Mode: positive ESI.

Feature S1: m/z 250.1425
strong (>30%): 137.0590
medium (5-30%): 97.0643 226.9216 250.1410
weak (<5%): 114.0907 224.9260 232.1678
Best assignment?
Composition C14H20NO3+; not identified further. Likely class: Phenols. RT 361 s.
Assigned peaks: 97.0643 C6H9O+ (loss of C8H11NO2) | 137.0590 C8H9O2+ (loss of C6H11NO) | 250.1410 C14H20NO3+ precursor

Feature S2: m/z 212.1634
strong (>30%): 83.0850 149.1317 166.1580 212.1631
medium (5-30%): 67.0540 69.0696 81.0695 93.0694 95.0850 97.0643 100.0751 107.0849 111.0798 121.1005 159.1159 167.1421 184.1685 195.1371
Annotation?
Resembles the [M+H-H2O]+ spectrum of Dodecanedioic acid (O=C(O)CCCCCCCCCCC(=O)O, m/z 213.1485); the precursor differs by +HN -O. That gives C12H22NO2+. The scaffold is a hypothesis. RT 376 s.
Assigned peaks: 67.0540 C5H7+ (loss of C7H15NO2) | 69.0696 C5H9+ (loss of C7H13NO2) | 81.0695 C6H9+ (loss of C6H13NO2) | 83.0850 C6H11+ (loss of C6H11NO2) | 93.0694 C7H9+ (loss of C5H13NO2) | 95.0850 C7H11+ (loss of C5H11NO2) | 97.0643 C6H9O+ (loss of C6H13NO) | 107.0849 C8H11+ (loss of C4H11NO2) | 111.0798 C7H11O+ (loss of C5H11NO) | 121.1005 C9H13+ (loss of C3H9NO2) | 149.1317 C11H17+ (loss of CH5NO2) | 159.1159 C12H15+ (loss of 2 H2O + NH3) | 166.1580 C11H20N+ (loss of CH2O2) | 167.1421 C11H19O+ (loss of CH3NO) | 212.1631 C12H22NO2+ precursor

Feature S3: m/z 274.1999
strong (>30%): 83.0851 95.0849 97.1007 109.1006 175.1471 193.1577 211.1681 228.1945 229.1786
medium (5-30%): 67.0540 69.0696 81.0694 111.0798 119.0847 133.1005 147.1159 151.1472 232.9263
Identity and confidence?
Composition C14H28NO4+; not identified further. RT 377 s.
Assigned peaks: 67.0540 C5H7+ | 69.0696 C5H9+ | 81.0694 C6H9+ (loss of C8H19NO4) | 83.0851 C6H11+ (loss of C8H17NO4) | 95.0849 C7H11+ (loss of C7H17NO4) | 97.1007 C7H13+ (loss of C7H15NO4) | 109.1006 C8H13+ (loss of C6H15NO4) | 111.0798 C7H11O+ (loss of C7H17NO3) | 119.0847 C9H11+ (loss of C5H17NO4) | 133.1005 C10H13+ (loss of C4H15NO4) | 147.1159 C11H15+ (loss of C3H13NO4) | 151.1472 C11H19+ (loss of C3H9NO4) | 175.1471 C13H19+ (loss of CH9NO4) | 193.1577 C13H21O+ (loss of CH7NO3) | 211.1681 C13H23O2+ (loss of CH5NO2) | 228.1945 C13H26NO2+ (loss of CH2O2) | 229.1786 C13H25O3+ (loss of CH3NO)

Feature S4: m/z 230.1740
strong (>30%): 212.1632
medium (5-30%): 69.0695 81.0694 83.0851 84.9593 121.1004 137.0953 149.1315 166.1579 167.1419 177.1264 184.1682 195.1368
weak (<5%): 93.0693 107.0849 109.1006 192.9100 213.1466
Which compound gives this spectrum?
Ion C12H24NO3+, likely [M+H]+ of C12H23NO3; structure open. Likely class: Fatty Acyls. RT 378 s.
Assigned peaks: 69.0695 C5H9+ (loss of C7H15NO3) | 81.0694 C6H9+ (loss of C6H15NO3) | 83.0851 C6H11+ (loss of C6H13NO3) | 93.0693 C7H9+ (loss of C5H15NO3) | 107.0849 C8H11+ (loss of C4H13NO3) | 121.1004 C9H13+ (loss of C3H11NO3) | 137.0953 C9H13O+ (loss of C3H11NO2) | 149.1315 C11H17+ (loss of CH7NO3) | 166.1579 C11H20N+ (loss of CH2O2 + H2O) | 167.1419 C11H19O+ (loss of CH5NO2) | 177.1264 C12H17O+ (loss of 2 H2O + NH3) | 184.1682 C11H22NO+ (loss of CH2O2) | 195.1368 C12H19O2+ (loss of H2O + NH3) | 212.1632 C12H22NO2+ (loss of H2O) | 213.1466 C12H21O3+ (loss of NH3)
Structure candidates for C12H23NO3 [M+H]+, most likely first: 21% 12-amino-12-oxododecanoic acid, NC(=O)CCCCCCCCCCC(=O)O (in silico) | 79% not listed

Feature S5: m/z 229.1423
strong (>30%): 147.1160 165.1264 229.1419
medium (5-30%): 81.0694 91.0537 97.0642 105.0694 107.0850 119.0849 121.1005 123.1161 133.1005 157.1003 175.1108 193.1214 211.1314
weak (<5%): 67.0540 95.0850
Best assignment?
C12H20O4, seen as [M+H]+: FA 12:2;O2. Belongs to fatty acid. RT 380 s.
Assigned peaks: 67.0540 C5H7+ (loss of C7H14O4) | 81.0694 C6H9+ (loss of C6H12O4) | 91.0537 C7H7+ (loss of C5H14O4) | 95.0850 C7H11+ (loss of C5H10O4) | 97.0642 C6H9O+ (loss of C6H12O3) | 105.0694 C8H9+ (loss of C4H12O4) | 107.0850 C8H11+ (loss of C4H10O4) | 119.0849 C9H11+ (loss of C3H10O4) | 121.1005 C9H13+ (loss of C3H8O4) | 123.1161 C9H15+ (loss of C3H6O4) | 133.1005 C10H13+ (loss of C2H8O4) | 147.1160 C11H15+ (loss of CH6O4) | 157.1003 C12H13+ (loss of H8O4) | 165.1264 C11H17O+ (loss of CH2O2 + H2O) | 175.1108 C12H15O+ (loss of 3 H2O) | 193.1214 C12H17O2+ (loss of 2 H2O) | 229.1419 C12H21O4+ precursor

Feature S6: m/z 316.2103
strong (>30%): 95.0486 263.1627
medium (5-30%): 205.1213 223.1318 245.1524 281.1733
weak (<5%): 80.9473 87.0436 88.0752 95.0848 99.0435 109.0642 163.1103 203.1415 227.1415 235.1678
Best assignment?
Ion C16H30NO5+, likely [M+NH4]+ of C16H26O5; structure open. RT 381 s.
Assigned peaks: 95.0486 C6H7O+ | 205.1213 C13H17O2+ (loss of C3H13NO3) | 223.1318 C13H19O3+ (loss of C3H11NO2) | 245.1524 C16H21O2+ (loss of H9NO3) | 263.1627 C16H23O3+ (loss of 2 H2O + NH3) | 281.1733 C16H25O4+ (loss of H2O + NH3)

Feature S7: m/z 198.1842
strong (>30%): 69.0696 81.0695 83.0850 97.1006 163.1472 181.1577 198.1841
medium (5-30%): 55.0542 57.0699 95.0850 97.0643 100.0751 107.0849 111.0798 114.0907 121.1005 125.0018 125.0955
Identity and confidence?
Composition C12H24NO+; not identified further. RT 381 s.
Assigned peaks: 55.0542 C4H7+ (loss of C8H17NO) | 57.0699 C4H9+ (loss of C8H15NO) | 69.0696 C5H9+ (loss of C7H15NO) | 81.0695 C6H9+ (loss of C6H15NO) | 83.0850 C6H11+ (loss of C6H13NO) | 95.0850 C7H11+ (loss of C5H13NO) | 97.0643 C6H9O+ (loss of C6H15N) | 97.1006 C7H13+ (loss of C5H11NO) | 100.0751 C5H10NO+ (loss of C7H14) | 107.0849 C8H11+ (loss of C4H13NO) | 111.0798 C7H11O+ (loss of C5H13N) | 114.0907 C6H12NO+ (loss of C6H12) | 121.1005 C9H13+ (loss of C3H11NO) | 125.0955 C8H13O+ (loss of C4H11N) | 163.1472 C12H19+ (loss of H2O + NH3) | 181.1577 C12H21O+ (loss of NH3) | 198.1841 C12H24NO+ precursor

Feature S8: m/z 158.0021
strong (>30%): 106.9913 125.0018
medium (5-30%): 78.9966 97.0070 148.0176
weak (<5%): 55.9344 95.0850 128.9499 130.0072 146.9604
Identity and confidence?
Unknown. RT 391 s.

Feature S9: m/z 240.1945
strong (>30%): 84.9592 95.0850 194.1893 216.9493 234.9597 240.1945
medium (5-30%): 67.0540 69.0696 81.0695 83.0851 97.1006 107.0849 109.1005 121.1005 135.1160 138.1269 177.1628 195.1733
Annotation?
Composition C14H26NO2+; not identified further. This ion alone may not settle the call. RT 392 s.
Assigned peaks: 67.0540 C5H7+ (loss of C9H19NO2) | 69.0696 C5H9+ (loss of C9H17NO2) | 81.0695 C6H9+ (loss of C8H17NO2) | 83.0851 C6H11+ (loss of C8H15NO2) | 95.0850 C7H11+ (loss of C7H15NO2) | 97.1006 C7H13+ (loss of C7H13NO2) | 107.0849 C8H11+ (loss of C6H15NO2) | 109.1005 C8H13+ (loss of C6H13NO2) | 121.1005 C9H13+ (loss of C5H13NO2) | 135.1160 C10H15+ (loss of C4H11NO2) | 138.1269 C9H16N+ (loss of C5H10O2) | 177.1628 C13H21+ (loss of CH5NO2) | 194.1893 C13H24N+ (loss of CH2O2) | 195.1733 C13H23O+ (loss of CH3NO) | 240.1945 C14H26NO2+ precursor

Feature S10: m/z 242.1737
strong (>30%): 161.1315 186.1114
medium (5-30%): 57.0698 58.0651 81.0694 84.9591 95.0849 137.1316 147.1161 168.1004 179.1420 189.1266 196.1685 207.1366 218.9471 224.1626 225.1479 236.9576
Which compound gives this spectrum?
Ion C13H24NO3+, likely [M+H]+ of C13H23NO3; structure open. RT 400 s.
Assigned peaks: 57.0698 C4H9+ (loss of C9H15NO3) | 58.0651 C3H8N+ (loss of C10H16O3) | 81.0694 C6H9+ (loss of C7H15NO3) | 95.0849 C7H11+ (loss of C6H13NO3) | 137.1316 C10H17+ (loss of C3H7NO3) | 147.1161 C11H15+ (loss of C2H9NO3) | 161.1315 C12H17+ (loss of CH7NO3) | 168.1004 C9H14NO2+ (loss of C4H10O) | 179.1420 C12H19O+ (loss of CH5NO2) | 186.1114 C9H16NO3+ (loss of C4H8) | 189.1266 C13H17O+ (loss of 2 H2O + NH3) | 196.1685 C12H22NO+ (loss of CH2O2) | 207.1366 C13H19O2+ (loss of H2O + NH3) | 224.1626 C13H22NO2+ (loss of H2O) | 225.1479 C13H21O3+ (loss of NH3)

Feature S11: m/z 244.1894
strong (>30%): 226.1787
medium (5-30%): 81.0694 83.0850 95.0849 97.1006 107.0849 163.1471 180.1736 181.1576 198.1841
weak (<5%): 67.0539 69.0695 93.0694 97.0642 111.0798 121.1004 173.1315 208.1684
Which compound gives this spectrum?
Ion C13H26NO3+, likely [M+H]+ of C13H25NO3; structure open. Likely class: Fatty Acyls. RT 411 s.
Assigned peaks: 81.0694 C6H9+ (loss of C7H17NO3) | 83.0850 C6H11+ (loss of C7H15NO3) | 95.0849 C7H11+ (loss of C6H15NO3) | 97.1006 C7H13+ (loss of C6H13NO3) | 107.0849 C8H11+ (loss of C5H15NO3) | 121.1004 C9H13+ (loss of C4H13NO3) | 163.1471 C12H19+ (loss of CH7NO3) | 173.1315 C13H17+ (loss of H9NO3) | 180.1736 C12H22N+ (loss of CH2O2 + H2O) | 181.1576 C12H21O+ (loss of CH5NO2) | 198.1841 C12H24NO+ (loss of CH2O2) | 226.1787 C13H24NO2+ (loss of H2O)
Structure candidates for C13H25NO3 [M+H]+, most likely first: 21% 13-amino-13-oxotridecanoic acid, NC(=O)CCCCCCCCCCCC(=O)O (in silico) | 79% not listed

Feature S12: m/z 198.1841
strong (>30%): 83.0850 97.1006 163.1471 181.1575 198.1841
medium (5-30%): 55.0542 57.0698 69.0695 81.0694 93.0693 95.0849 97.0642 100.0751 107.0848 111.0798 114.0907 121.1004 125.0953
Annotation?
Composition C12H24NO+; not identified further. RT 413 s.
Assigned peaks: 55.0542 C4H7+ (loss of C8H17NO) | 57.0698 C4H9+ (loss of C8H15NO) | 69.0695 C5H9+ (loss of C7H15NO) | 81.0694 C6H9+ (loss of C6H15NO) | 83.0850 C6H11+ (loss of C6H13NO) | 93.0693 C7H9+ (loss of C5H15NO) | 95.0849 C7H11+ (loss of C5H13NO) | 97.0642 C6H9O+ (loss of C6H15N) | 97.1006 C7H13+ (loss of C5H11NO) | 100.0751 C5H10NO+ (loss of C7H14) | 107.0848 C8H11+ (loss of C4H13NO) | 111.0798 C7H11O+ (loss of C5H13N) | 114.0907 C6H12NO+ (loss of C6H12) | 121.1004 C9H13+ (loss of C3H11NO) | 125.0953 C8H13O+ (loss of C4H11N) | 163.1471 C12H19+ (loss of H2O + NH3) | 181.1575 C12H21O+ (loss of NH3) | 198.1841 C12H24NO+ precursor

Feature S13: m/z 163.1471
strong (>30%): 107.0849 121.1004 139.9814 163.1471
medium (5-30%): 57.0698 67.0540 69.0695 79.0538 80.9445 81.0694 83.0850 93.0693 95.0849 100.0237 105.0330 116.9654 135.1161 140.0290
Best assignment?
Composition C12H19+; not identified further. RT 414 s.
Assigned peaks: 57.0698 C4H9+ (loss of C8H10) | 67.0540 C5H7+ (loss of C7H12) | 69.0695 C5H9+ (loss of C7H10) | 79.0538 C6H7+ (loss of C6H12) | 81.0694 C6H9+ (loss of C6H10) | 83.0850 C6H11+ (loss of C6H8) | 93.0693 C7H9+ (loss of C5H10) | 95.0849 C7H11+ (loss of C5H8) | 107.0849 C8H11+ (loss of C4H8) | 121.1004 C9H13+ (loss of C3H6) | 135.1161 C10H15+ (loss of C2H4) | 163.1471 C12H19+ precursor

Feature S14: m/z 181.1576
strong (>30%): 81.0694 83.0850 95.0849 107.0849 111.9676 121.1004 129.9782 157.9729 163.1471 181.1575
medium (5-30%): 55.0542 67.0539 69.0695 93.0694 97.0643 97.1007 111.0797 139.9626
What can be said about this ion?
Composition C12H21O+; not identified further. May be an in-source fragment of S12. RT 414 s.
Assigned peaks: 55.0542 C4H7+ (loss of C8H14O) | 67.0539 C5H7+ (loss of C7H14O) | 69.0695 C5H9+ (loss of C7H12O) | 81.0694 C6H9+ (loss of C6H12O) | 83.0850 C6H11+ (loss of C6H10O) | 93.0694 C7H9+ (loss of C5H12O) | 95.0849 C7H11+ (loss of C5H10O) | 97.0643 C6H9O+ (loss of C6H12) | 97.1007 C7H13+ (loss of C5H8O) | 107.0849 C8H11+ (loss of C4H10O) | 111.0797 C7H11O+ (loss of C5H10) | 121.1004 C9H13+ (loss of C3H8O) | 163.1471 C12H19+ (loss of H2O) | 181.1575 C12H21O+ precursor

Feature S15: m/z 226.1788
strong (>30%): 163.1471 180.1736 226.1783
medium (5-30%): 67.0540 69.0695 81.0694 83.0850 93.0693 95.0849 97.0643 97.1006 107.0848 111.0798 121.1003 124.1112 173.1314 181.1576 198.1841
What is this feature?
Composition C13H24NO2+; not identified further. RT 421 s.
Assigned peaks: 67.0540 C5H7+ (loss of C8H17NO2) | 69.0695 C5H9+ (loss of C8H15NO2) | 81.0694 C6H9+ (loss of C7H15NO2) | 83.0850 C6H11+ (loss of C7H13NO2) | 93.0693 C7H9+ (loss of C6H15NO2) | 95.0849 C7H11+ (loss of C6H13NO2) | 97.0643 C6H9O+ (loss of C7H15NO) | 97.1006 C7H13+ (loss of C6H11NO2) | 107.0848 C8H11+ (loss of C5H13NO2) | 111.0798 C7H11O+ (loss of C6H13NO) | 121.1003 C9H13+ (loss of C4H11NO2) | 124.1112 C8H14N+ (loss of C5H10O2) | 163.1471 C12H19+ (loss of CH5NO2) | 173.1314 C13H17+ (loss of 2 H2O + NH3) | 180.1736 C12H22N+ (loss of CH2O2) | 181.1576 C12H21O+ (loss of CH3NO) | 198.1841 C12H24NO+ (loss of CO) | 226.1783 C13H24NO2+ precursor

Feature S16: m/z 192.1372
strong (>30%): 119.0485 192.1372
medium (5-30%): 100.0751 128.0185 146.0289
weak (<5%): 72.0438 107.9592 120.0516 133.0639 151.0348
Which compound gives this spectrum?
Composition C12H18NO+; not identified further. Likely class: Benzene and substituted derivatives. RT 436 s.
Assigned peaks: 100.0751 C5H10NO+ (loss of C7H8) | 119.0485 C8H7O+ (loss of C4H11N) | 192.1372 C12H18NO+ precursor

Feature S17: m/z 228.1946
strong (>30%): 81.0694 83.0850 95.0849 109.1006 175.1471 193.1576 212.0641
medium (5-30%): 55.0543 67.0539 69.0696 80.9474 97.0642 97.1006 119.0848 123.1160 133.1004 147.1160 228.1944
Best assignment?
Composition C13H26NO2+; not identified further. Likely class: Fatty Acyls. RT 444 s.
Assigned peaks: 55.0543 C4H7+ (loss of C9H19NO2) | 67.0539 C5H7+ (loss of C8H19NO2) | 69.0696 C5H9+ (loss of C8H17NO2) | 81.0694 C6H9+ (loss of C7H17NO2) | 83.0850 C6H11+ (loss of C7H15NO2) | 95.0849 C7H11+ (loss of C6H15NO2) | 97.0642 C6H9O+ (loss of C7H17NO) | 97.1006 C7H13+ (loss of C6H13NO2) | 109.1006 C8H13+ (loss of C5H13NO2) | 119.0848 C9H11+ (loss of C4H15NO2) | 123.1160 C9H15+ (loss of C4H11NO2) | 133.1004 C10H13+ (loss of C3H13NO2) | 147.1160 C11H15+ (loss of C2H11NO2) | 175.1471 C13H19+ (loss of 2 H2O + NH3) | 193.1576 C13H21O+ (loss of H2O + NH3) | 228.1944 C13H26NO2+ precursor

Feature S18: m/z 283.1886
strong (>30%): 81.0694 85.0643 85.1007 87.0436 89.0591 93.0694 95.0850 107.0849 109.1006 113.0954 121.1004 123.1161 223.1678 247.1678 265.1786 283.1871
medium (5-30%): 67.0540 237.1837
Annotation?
Composition C16H27O4+; not identified further. RT 446 s.
Assigned peaks: 67.0540 C5H7+ | 81.0694 C6H9+ | 85.0643 C5H9O+ (loss of C11H18O3) | 85.1007 C6H13+ (loss of C10H14O4) | 87.0436 C4H7O2+ (loss of C12H20O2) | 93.0694 C7H9+ (loss of C9H18O4) | 95.0850 C7H11+ (loss of C9H16O4) | 107.0849 C8H11+ (loss of C8H16O4) | 109.1006 C8H13+ (loss of C8H14O4) | 113.0954 C7H13O+ (loss of C9H14O3) | 121.1004 C9H13+ (loss of C7H14O4) | 123.1161 C9H15+ (loss of C7H12O4) | 223.1678 C14H23O2+ (loss of C2H4O2) | 237.1837 C15H25O2+ (loss of CH2O2) | 247.1678 C16H23O2+ (loss of 2 H2O) | 265.1786 C16H25O3+ (loss of H2O) | 283.1871 C16H27O4+ precursor

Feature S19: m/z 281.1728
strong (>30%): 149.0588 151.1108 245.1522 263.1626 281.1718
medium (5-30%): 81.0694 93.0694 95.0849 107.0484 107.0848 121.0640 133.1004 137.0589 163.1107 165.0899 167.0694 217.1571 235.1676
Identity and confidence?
Composition C16H25O4+; not identified further. RT 446 s.
Assigned peaks: 81.0694 C6H9+ | 93.0694 C7H9+ (loss of C9H16O4) | 95.0849 C7H11+ (loss of C9H14O4) | 107.0484 C7H7O+ (loss of C9H18O3) | 107.0848 C8H11+ (loss of C8H14O4) | 121.0640 C8H9O+ (loss of C8H16O3) | 133.1004 C10H13+ (loss of C6H12O4) | 137.0589 C8H9O2+ (loss of C8H16O2) | 149.0588 C9H9O2+ (loss of C7H16O2) | 151.1108 C10H15O+ (loss of C6H10O3) | 163.1107 C11H15O+ (loss of C5H10O3) | 165.0899 C10H13O2+ (loss of C6H12O2) | 167.0694 C9H11O3+ (loss of C7H14O) | 217.1571 C15H21O+ (loss of CH2O2 + H2O) | 235.1676 C15H23O2+ (loss of CH2O2) | 245.1522 C16H21O2+ (loss of 2 H2O) | 263.1626 C16H23O3+ (loss of H2O) | 281.1718 C16H25O4+ precursor

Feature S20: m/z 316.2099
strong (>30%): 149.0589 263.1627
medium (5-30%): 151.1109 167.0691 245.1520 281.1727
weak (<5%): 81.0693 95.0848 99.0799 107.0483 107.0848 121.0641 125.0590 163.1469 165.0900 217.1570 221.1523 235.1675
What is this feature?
Ion C16H30NO5+, likely [M+NH4]+ of C16H26O5; structure open. RT 447 s.
Assigned peaks: 149.0589 C9H9O2+ (loss of C7H21NO3) | 151.1109 C10H15O+ (loss of C6H15NO4) | 167.0691 C9H11O3+ (loss of C7H19NO2) | 235.1675 C15H23O2+ (loss of CH7NO3) | 245.1520 C16H21O2+ (loss of H9NO3) | 263.1627 C16H23O3+ (loss of 2 H2O + NH3) | 281.1727 C16H25O4+ (loss of H2O + NH3)
Structure candidates for C16H26O5 [M+NH4]+, most likely first: 47% 13,14-dihydro-15-keto-tetranor Prostaglandin D2, CCCCCC(=O)CCC1C(=O)CC(O)C1CCC(=O)O | 3% CCCCCCC(O)C1CC(O)C2=C(O1)C(O)CCC2=O | 50% not listed

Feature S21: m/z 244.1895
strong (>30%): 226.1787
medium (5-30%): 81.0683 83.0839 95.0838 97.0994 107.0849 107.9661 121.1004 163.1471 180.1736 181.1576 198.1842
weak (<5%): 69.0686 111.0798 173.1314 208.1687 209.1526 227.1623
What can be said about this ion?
Ion C13H26NO3+, likely [M+H]+ of C13H25NO3; structure open. Likely class: Fatty Acyls. RT 454 s.
Assigned peaks: 107.0849 C8H11+ (loss of C5H15NO3) | 121.1004 C9H13+ (loss of C4H13NO3) | 163.1471 C12H19+ (loss of CH7NO3) | 173.1314 C13H17+ (loss of H9NO3) | 180.1736 C12H22N+ (loss of CH2O2 + H2O) | 181.1576 C12H21O+ (loss of CH5NO2) | 198.1842 C12H24NO+ (loss of CH2O2) | 226.1787 C13H24NO2+ (loss of H2O)
Structure candidates for C13H25NO3 [M+H]+, most likely first: 21% 13-amino-13-oxotridecanoic acid, NC(=O)CCCCCCCCCCCC(=O)O (in silico) | 79% not listed

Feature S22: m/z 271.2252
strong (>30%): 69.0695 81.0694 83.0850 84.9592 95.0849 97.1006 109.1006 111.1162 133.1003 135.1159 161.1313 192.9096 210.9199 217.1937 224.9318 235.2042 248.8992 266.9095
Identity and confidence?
Composition C16H31O3+; not identified further. RT 454 s.
Assigned peaks: 69.0695 C5H9+ | 81.0694 C6H9+ (loss of C10H22O3) | 83.0850 C6H11+ (loss of C10H20O3) | 95.0849 C7H11+ (loss of C9H20O3) | 97.1006 C7H13+ (loss of C9H18O3) | 109.1006 C8H13+ (loss of C8H18O3) | 111.1162 C8H15+ (loss of C8H16O3) | 133.1003 C10H13+ (loss of C6H18O3) | 135.1159 C10H15+ (loss of C6H16O3) | 217.1937 C16H25+ (loss of 3 H2O) | 235.2042 C16H27O+ (loss of 2 H2O)

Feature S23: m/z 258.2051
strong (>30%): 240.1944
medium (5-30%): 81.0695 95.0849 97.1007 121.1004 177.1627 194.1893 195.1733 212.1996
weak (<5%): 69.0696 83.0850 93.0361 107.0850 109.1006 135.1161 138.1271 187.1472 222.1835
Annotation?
Ion C14H28NO3+, likely [M+H]+ of C14H27NO3; structure open. Likely class: Fatty Acyls. RT 455 s.
Assigned peaks: 69.0696 C5H9+ (loss of C9H19NO3) | 81.0695 C6H9+ (loss of C8H19NO3) | 83.0850 C6H11+ (loss of C8H17NO3) | 95.0849 C7H11+ (loss of C7H17NO3) | 97.1007 C7H13+ (loss of C7H15NO3) | 109.1006 C8H13+ (loss of C6H15NO3) | 121.1004 C9H13+ (loss of C5H15NO3) | 177.1627 C13H21+ (loss of CH7NO3) | 194.1893 C13H24N+ (loss of CH2O2 + H2O) | 195.1733 C13H23O+ (loss of CH5NO2) | 212.1996 C13H26NO+ (loss of CH2O2) | 240.1944 C14H26NO2+ (loss of H2O)
Structure candidates for C14H27NO3 [M+H]+, most likely first: 12% 14-amino-14-oxotetradecanoic acid, NC(=O)CCCCCCCCCCCCC(=O)O (in silico) | 6% 14-amino-7-oxotetradecanoic acid, NCCCCCCCC(=O)CCCCCC(=O)O | 82% not listed

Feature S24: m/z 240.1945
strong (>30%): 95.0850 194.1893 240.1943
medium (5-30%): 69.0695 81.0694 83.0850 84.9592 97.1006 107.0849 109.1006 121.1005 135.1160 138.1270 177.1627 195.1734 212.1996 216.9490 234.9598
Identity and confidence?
Composition C14H26NO2+; not identified further. RT 455 s.
Assigned peaks: 69.0695 C5H9+ (loss of C9H17NO2) | 81.0694 C6H9+ (loss of C8H17NO2) | 83.0850 C6H11+ (loss of C8H15NO2) | 95.0850 C7H11+ (loss of C7H15NO2) | 97.1006 C7H13+ (loss of C7H13NO2) | 107.0849 C8H11+ (loss of C6H15NO2) | 109.1006 C8H13+ (loss of C6H13NO2) | 121.1005 C9H13+ (loss of C5H13NO2) | 135.1160 C10H15+ (loss of C4H11NO2) | 138.1270 C9H16N+ (loss of C5H10O2) | 177.1627 C13H21+ (loss of CH5NO2) | 194.1893 C13H24N+ (loss of CH2O2) | 195.1734 C13H23O+ (loss of CH3NO) | 212.1996 C13H26NO+ (loss of CO) | 240.1943 C14H26NO2+ precursor

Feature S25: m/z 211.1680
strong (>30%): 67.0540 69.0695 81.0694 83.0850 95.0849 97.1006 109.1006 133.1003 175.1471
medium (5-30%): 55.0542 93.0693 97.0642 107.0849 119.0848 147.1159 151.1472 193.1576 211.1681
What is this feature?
Composition C13H23O2+; not identified further. RT 459 s.
Assigned peaks: 55.0542 C4H7+ (loss of C9H16O2) | 67.0540 C5H7+ (loss of C8H16O2) | 69.0695 C5H9+ (loss of C8H14O2) | 81.0694 C6H9+ (loss of C7H14O2) | 83.0850 C6H11+ (loss of C7H12O2) | 93.0693 C7H9+ (loss of C6H14O2) | 95.0849 C7H11+ (loss of C6H12O2) | 97.0642 C6H9O+ (loss of C7H14O) | 97.1006 C7H13+ (loss of C6H10O2) | 107.0849 C8H11+ (loss of C5H12O2) | 109.1006 C8H13+ (loss of C5H10O2) | 133.1003 C10H13+ (loss of C3H10O2) | 147.1159 C11H15+ (loss of C2H8O2) | 151.1472 C11H19+ (loss of C2H4O2) | 175.1471 C13H19+ (loss of 2 H2O) | 193.1576 C13H21O+ (loss of H2O) | 211.1681 C13H23O2+ precursor

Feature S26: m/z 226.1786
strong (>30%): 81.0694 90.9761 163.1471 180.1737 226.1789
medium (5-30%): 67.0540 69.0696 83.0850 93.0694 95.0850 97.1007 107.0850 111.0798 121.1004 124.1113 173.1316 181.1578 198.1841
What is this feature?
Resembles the [M+H-H2O]+ spectrum of FA 13:1;O2 (m/z 227.1642); the precursor differs by +HN -O. That gives C13H24NO2+. Suggests O replaced by NH (such as acid to amide). The link is tentative. RT 465 s.
Assigned peaks: 67.0540 C5H7+ (loss of C8H17NO2) | 69.0696 C5H9+ (loss of C8H15NO2) | 81.0694 C6H9+ (loss of C7H15NO2) | 83.0850 C6H11+ (loss of C7H13NO2) | 93.0694 C7H9+ (loss of C6H15NO2) | 95.0850 C7H11+ (loss of C6H13NO2) | 97.1007 C7H13+ (loss of C6H11NO2) | 107.0850 C8H11+ (loss of C5H13NO2) | 111.0798 C7H11O+ (loss of C6H13NO) | 121.1004 C9H13+ (loss of C4H11NO2) | 124.1113 C8H14N+ (loss of C5H10O2) | 163.1471 C12H19+ (loss of CH5NO2) | 180.1737 C12H22N+ (loss of CH2O2) | 181.1578 C12H21O+ (loss of CH3NO) | 226.1789 C13H24NO2+ precursor

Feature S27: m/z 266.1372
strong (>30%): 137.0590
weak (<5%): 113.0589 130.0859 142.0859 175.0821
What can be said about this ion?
Composition C14H20NO4+; not identified further. Likely class: Phenols. RT 466 s.
Assigned peaks: 137.0590 C8H9O2+ (loss of C6H11NO2) | 142.0859 C7H12NO2+ (loss of C7H8O2)

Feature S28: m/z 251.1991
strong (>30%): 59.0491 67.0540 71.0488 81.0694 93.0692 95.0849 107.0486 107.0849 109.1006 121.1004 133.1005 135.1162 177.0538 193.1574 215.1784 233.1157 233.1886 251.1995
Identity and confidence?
Composition C16H27O2+; not identified further. RT 474 s.
Assigned peaks: 59.0491 C3H7O+ (loss of C13H20O) | 67.0540 C5H7+ (loss of C11H20O2) | 71.0488 C4H7O+ (loss of C12H20O) | 81.0694 C6H9+ (loss of C10H18O2) | 93.0692 C7H9+ (loss of C9H18O2) | 95.0849 C7H11+ (loss of C9H16O2) | 107.0486 C7H7O+ (loss of C9H20O) | 107.0849 C8H11+ (loss of C8H16O2) | 109.1006 C8H13+ (loss of C8H14O2) | 121.1004 C9H13+ (loss of C7H14O2) | 133.1005 C10H13+ (loss of C6H14O2) | 135.1162 C10H15+ (loss of C6H12O2) | 193.1574 C13H21O+ (loss of C3H6O) | 215.1784 C16H23+ (loss of 2 H2O) | 233.1886 C16H25O+ (loss of H2O) | 251.1995 C16H27O2+ precursor

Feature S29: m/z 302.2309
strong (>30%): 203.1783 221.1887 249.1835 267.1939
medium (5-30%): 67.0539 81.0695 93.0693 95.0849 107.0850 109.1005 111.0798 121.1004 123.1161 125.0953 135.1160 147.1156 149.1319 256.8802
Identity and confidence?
Ion C16H32NO4+, likely [M+NH4]+ of C16H28O4; structure open. RT 482 s.
Assigned peaks: 67.0539 C5H7+ | 81.0695 C6H9+ | 93.0693 C7H9+ | 95.0849 C7H11+ | 107.0850 C8H11+ (loss of C8H21NO4) | 109.1005 C8H13+ (loss of C8H19NO4) | 111.0798 C7H11O+ (loss of C9H21NO3) | 121.1004 C9H13+ (loss of C7H19NO4) | 123.1161 C9H15+ (loss of C7H17NO4) | 125.0953 C8H13O+ (loss of C8H19NO3) | 135.1160 C10H15+ (loss of C6H17NO4) | 147.1156 C11H15+ (loss of C5H17NO4) | 149.1319 C11H17+ (loss of C5H15NO4) | 203.1783 C15H23+ (loss of CH9NO4) | 221.1887 C15H25O+ (loss of CH7NO3) | 249.1835 C16H25O2+ (loss of 2 H2O + NH3) | 267.1939 C16H27O3+ (loss of H2O + NH3)

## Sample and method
Method: laboratory 30
Run type: pooled QC
Study: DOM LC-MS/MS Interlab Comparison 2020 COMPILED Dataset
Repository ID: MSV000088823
